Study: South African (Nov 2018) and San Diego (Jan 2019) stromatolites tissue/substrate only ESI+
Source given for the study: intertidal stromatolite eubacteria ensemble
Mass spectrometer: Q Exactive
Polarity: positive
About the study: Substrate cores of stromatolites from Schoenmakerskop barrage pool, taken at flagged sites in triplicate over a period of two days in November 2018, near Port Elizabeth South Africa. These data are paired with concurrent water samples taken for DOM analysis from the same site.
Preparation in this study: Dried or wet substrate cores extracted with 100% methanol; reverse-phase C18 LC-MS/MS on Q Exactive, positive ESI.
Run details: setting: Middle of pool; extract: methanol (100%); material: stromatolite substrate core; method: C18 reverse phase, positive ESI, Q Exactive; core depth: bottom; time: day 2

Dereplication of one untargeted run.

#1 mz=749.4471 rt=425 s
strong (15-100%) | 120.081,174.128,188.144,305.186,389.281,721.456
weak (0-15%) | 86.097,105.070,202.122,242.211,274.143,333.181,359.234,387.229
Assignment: Likely formula C42H60N4O8 ([M+H]+, ion C42H61N4O8+). Estimated probability 0.93.

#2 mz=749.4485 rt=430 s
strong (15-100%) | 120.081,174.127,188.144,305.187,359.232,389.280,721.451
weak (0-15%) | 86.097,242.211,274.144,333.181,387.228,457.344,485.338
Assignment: Likely formula C42H60N4O8 ([M+H]+, ion C42H61N4O8+). Likely class: Peptidomimetics. Estimated probability 0.93.

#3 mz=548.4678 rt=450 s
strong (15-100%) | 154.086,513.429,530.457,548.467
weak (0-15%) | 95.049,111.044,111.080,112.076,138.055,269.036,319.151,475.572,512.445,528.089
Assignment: The ion is C34H62NO4+. Estimated probability 0.91.

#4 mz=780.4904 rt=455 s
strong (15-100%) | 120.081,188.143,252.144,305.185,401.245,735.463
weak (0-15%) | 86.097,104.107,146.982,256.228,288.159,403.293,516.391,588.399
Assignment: Likely formula C43H62N4O8 ([M+NH4]+, ion C43H66N5O8+). Likely class: Peptidomimetics. Estimated probability 0.91.

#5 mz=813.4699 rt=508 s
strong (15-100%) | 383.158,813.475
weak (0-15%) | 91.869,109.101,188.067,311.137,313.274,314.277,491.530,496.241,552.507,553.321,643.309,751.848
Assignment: No confident match or formula.

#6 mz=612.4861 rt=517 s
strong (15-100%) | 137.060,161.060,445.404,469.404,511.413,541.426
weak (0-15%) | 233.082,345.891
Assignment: Likely formula C35H62O7 ([M+NH4]+, ion C35H66NO7+). Estimated probability 0.95.

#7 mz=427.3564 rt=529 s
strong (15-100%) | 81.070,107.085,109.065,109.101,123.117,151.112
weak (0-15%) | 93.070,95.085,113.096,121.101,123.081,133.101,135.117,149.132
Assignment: The ion is C29H47O2+. Estimated probability 0.99.

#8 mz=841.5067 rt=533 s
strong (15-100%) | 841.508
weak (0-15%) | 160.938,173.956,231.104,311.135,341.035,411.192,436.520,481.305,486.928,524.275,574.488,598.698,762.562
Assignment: Unknown.

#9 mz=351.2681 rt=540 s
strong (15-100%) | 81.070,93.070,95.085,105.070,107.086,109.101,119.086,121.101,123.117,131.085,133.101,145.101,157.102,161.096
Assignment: The ion is C25H35O+. Estimated probability 1.00.

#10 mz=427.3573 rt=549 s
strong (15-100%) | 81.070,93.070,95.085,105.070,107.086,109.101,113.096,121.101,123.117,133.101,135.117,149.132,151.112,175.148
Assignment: The ion is C29H47O2+. Likely class: Prenol lipids. Estimated probability 0.99.

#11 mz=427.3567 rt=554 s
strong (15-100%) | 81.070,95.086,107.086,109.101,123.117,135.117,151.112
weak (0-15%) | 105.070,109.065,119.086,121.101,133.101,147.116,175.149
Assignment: The ion is C29H47O2+. Likely class: Prenol lipids. Estimated probability 0.99.

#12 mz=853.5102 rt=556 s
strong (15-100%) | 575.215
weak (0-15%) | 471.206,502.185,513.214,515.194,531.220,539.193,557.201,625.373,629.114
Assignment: Not annotated.
